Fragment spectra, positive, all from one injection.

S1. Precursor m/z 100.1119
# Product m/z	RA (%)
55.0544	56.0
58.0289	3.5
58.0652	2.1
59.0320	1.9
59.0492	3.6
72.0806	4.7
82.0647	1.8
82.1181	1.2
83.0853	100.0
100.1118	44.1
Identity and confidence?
Ion formula C6H14N+; adduct and structure open. Likely class: Organonitrogen compounds. Estimated probability 1.00. Observed at 9.0 min.
Peak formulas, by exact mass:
- m/z 55.0544 C4H7+ (C2H7N lost)
- m/z 72.0806 C4H10N+ (C2H4 lost)
- m/z 83.0853 C6H11+ (NH3 lost)
- m/z 100.1118 C6H14N+ (precursor)

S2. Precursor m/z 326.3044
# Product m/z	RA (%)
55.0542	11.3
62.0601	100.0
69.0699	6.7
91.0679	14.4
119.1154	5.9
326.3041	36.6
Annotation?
[M+H]+ of NAE 18:1, C20H39NO2 (rule-based lipid annotation). Observed at 9.0 min.
Peak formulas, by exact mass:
- m/z 55.0542 C4H7+
- m/z 62.0601 C2H8NO+
- m/z 69.0699 C5H9+
- m/z 326.3041 C20H40NO2+ (precursor)

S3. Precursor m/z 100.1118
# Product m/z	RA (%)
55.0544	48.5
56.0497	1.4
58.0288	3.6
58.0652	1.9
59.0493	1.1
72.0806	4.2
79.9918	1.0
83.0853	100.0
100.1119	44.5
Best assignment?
Ion formula C6H14N+; adduct and structure open. Likely class: Organonitrogen compounds. Estimated probability 1.00. Observed at 9.1 min.
Peak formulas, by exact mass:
- m/z 55.0544 C4H7+ (C2H7N lost)
- m/z 72.0806 C4H10N+ (C2H4 lost)
- m/z 83.0853 C6H11+ (NH3 lost)
- m/z 100.1119 C6H14N+ (precursor)

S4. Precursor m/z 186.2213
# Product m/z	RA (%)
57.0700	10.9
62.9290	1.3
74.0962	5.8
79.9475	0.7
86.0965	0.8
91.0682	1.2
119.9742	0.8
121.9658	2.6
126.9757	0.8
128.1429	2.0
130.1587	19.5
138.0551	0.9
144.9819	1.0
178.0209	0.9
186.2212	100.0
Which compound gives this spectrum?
Ion formula C12H28N+; adduct and structure open. Likely class: Organonitrogen compounds. Estimated probability 1.00. Observed at 9.1 min.
Peak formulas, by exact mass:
- m/z 57.0700 C4H9+ (C8H19N lost)
- m/z 74.0962 C4H12N+ (C8H16 lost)
- m/z 128.1429 C8H18N+ (C4H10 lost)
- m/z 130.1587 C8H20N+ (C4H8 lost)
- m/z 186.2212 C12H28N+ (precursor)

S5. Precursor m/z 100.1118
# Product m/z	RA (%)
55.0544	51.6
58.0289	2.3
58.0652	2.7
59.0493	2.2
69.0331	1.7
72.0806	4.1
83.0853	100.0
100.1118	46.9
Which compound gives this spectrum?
Ion formula C6H14N+; adduct and structure open. Likely class: Organonitrogen compounds. Estimated probability 1.00. Observed at 9.2 min.
Peak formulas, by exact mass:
- m/z 55.0544 C4H7+ (C2H7N lost)
- m/z 72.0806 C4H10N+ (C2H4 lost)
- m/z 83.0853 C6H11+ (NH3 lost)
- m/z 100.1118 C6H14N+ (precursor)

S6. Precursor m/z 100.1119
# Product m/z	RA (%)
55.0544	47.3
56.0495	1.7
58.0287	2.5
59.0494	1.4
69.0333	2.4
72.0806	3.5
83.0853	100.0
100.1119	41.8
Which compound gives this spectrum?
Ion formula C6H14N+; adduct and structure open. Likely class: Organonitrogen compounds. Estimated probability 1.00. Observed at 9.3 min.
Peak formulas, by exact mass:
- m/z 55.0544 C4H7+ (C2H7N lost)
- m/z 83.0853 C6H11+ (NH3 lost)
- m/z 100.1119 C6H14N+ (precursor)

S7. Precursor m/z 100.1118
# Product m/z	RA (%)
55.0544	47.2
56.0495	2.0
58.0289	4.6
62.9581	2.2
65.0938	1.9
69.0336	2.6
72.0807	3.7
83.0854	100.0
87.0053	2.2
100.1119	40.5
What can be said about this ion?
Ion formula C6H14N+; adduct and structure open. Likely class: Organonitrogen compounds. Estimated probability 1.00. Observed at 9.3 min.
Peak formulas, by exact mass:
- m/z 55.0544 C4H7+ (C2H7N lost)
- m/z 83.0854 C6H11+ (NH3 lost)
- m/z 100.1119 C6H14N+ (precursor)

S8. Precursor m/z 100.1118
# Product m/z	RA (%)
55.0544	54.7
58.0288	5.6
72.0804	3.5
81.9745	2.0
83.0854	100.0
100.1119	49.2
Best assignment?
Ion formula C6H14N+; adduct and structure open. Likely class: Organonitrogen compounds. Estimated probability 1.00. Observed at 9.4 min.
Peak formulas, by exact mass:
- m/z 55.0544 C4H7+ (C2H7N lost)
- m/z 83.0854 C6H11+ (NH3 lost)
- m/z 100.1119 C6H14N+ (precursor)

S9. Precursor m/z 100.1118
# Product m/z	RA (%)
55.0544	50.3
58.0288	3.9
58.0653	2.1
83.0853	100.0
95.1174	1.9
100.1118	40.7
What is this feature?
Ion formula C6H14N+; adduct and structure open. Likely class: Organonitrogen compounds. Estimated probability 1.00. Observed at 9.4 min.
Peak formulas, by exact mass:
- m/z 55.0544 C4H7+ (C2H7N lost)
- m/z 83.0853 C6H11+ (NH3 lost)
- m/z 100.1118 C6H14N+ (precursor)

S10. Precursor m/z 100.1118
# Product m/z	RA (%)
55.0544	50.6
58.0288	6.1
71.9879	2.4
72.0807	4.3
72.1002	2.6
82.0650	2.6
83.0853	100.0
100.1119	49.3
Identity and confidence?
Ion formula C6H14N+; adduct and structure open. Likely class: Organonitrogen compounds. Estimated probability 1.00. Observed at 9.6 min.
Peak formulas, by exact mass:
- m/z 55.0544 C4H7+ (C2H7N lost)
- m/z 72.0807 C4H10N+ (C2H4 lost)
- m/z 83.0853 C6H11+ (NH3 lost)
- m/z 100.1119 C6H14N+ (precursor)

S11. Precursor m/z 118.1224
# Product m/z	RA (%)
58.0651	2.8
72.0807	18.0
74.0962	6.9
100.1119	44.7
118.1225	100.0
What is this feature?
N,N-Diethylethanolamine, CCN(CC)CCO; C6H15NO, [M+H]+. No standard was run. Likely class: Organonitrogen compounds. Estimated probability 0.96. Observed at 9.6 min.
Peak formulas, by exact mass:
- m/z 58.0651 C3H8N+ (C3H8O lost)
- m/z 72.0807 C4H10N+ (C2H6O lost)
- m/z 74.0962 C4H12N+ (C2H4O lost)
- m/z 100.1119 C6H14N+ (H2O lost)
- m/z 118.1225 C6H16NO+ (precursor)
Structure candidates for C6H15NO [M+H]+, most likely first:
- N,N-Diethylethanolamine, CCN(CC)CCO: 0.96
- other: 0.04

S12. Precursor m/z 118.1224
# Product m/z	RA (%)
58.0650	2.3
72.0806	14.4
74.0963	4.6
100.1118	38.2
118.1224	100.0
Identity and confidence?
N,N-Diethylethanolamine, CCN(CC)CCO; C6H15NO, [M+H]+. No standard was run. Likely class: Organonitrogen compounds. Estimated probability 0.96. Observed at 9.8 min.
Peak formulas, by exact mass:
- m/z 58.0650 C3H8N+ (C3H8O lost)
- m/z 72.0806 C4H10N+ (C2H6O lost)
- m/z 74.0963 C4H12N+ (C2H4O lost)
- m/z 100.1118 C6H14N+ (H2O lost)
- m/z 118.1224 C6H16NO+ (precursor)
Structure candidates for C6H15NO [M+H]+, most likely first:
- N,N-Diethylethanolamine, CCN(CC)CCO: 0.96
- other: 0.04

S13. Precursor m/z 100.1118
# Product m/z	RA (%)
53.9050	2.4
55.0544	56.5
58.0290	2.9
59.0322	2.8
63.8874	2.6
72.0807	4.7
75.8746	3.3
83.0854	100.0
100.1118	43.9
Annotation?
Ion formula C6H14N+; adduct and structure open. Likely class: Organonitrogen compounds. Estimated probability 1.00. Observed at 9.9 min.
Peak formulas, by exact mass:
- m/z 55.0544 C4H7+ (C2H7N lost)
- m/z 72.0807 C4H10N+ (C2H4 lost)
- m/z 83.0854 C6H11+ (NH3 lost)
- m/z 100.1118 C6H14N+ (precursor)

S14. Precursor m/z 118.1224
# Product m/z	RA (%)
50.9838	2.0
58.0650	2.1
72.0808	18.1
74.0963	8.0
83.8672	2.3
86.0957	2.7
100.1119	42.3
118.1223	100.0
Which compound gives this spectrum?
N,N-Diethylethanolamine, CCN(CC)CCO; C6H15NO, [M+H]+. No standard was run. Likely class: Organonitrogen compounds. Estimated probability 0.97. Observed at 9.9 min.
Peak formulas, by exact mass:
- m/z 58.0650 C3H8N+ (C3H8O lost)
- m/z 72.0808 C4H10N+ (C2H6O lost)
- m/z 74.0963 C4H12N+ (C2H4O lost)
- m/z 86.0957 C5H12N+ (CH4O lost)
- m/z 100.1119 C6H14N+ (H2O lost)
- m/z 118.1223 C6H16NO+ (precursor)
Structure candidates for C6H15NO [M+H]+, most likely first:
- N,N-Diethylethanolamine, CCN(CC)CCO: 0.97
- other: 0.03

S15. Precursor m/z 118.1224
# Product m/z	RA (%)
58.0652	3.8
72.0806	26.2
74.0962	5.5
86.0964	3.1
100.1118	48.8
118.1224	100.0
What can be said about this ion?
N,N-Diethylethanolamine, CCN(CC)CCO; C6H15NO, [M+H]+. No standard was run. Likely class: Organonitrogen compounds. Estimated probability 0.98. Observed at 10.0 min.
Peak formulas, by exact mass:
- m/z 58.0652 C3H8N+ (C3H8O lost)
- m/z 72.0806 C4H10N+ (C2H6O lost)
- m/z 74.0962 C4H12N+ (C2H4O lost)
- m/z 86.0964 C5H12N+ (CH4O lost)
- m/z 100.1118 C6H14N+ (H2O lost)
- m/z 118.1224 C6H16NO+ (precursor)
Structure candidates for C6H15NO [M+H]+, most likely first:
- N,N-Diethylethanolamine, CCN(CC)CCO: 0.98
- other: 0.02

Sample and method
Source: Mus musculus
MS platform: Q Exactive
Genotype: wild type
Extract: 70% methanol
Material: feces
Project: BAAT knockout mouse metabolome
Tags: Mouse, bile acid, BAAT
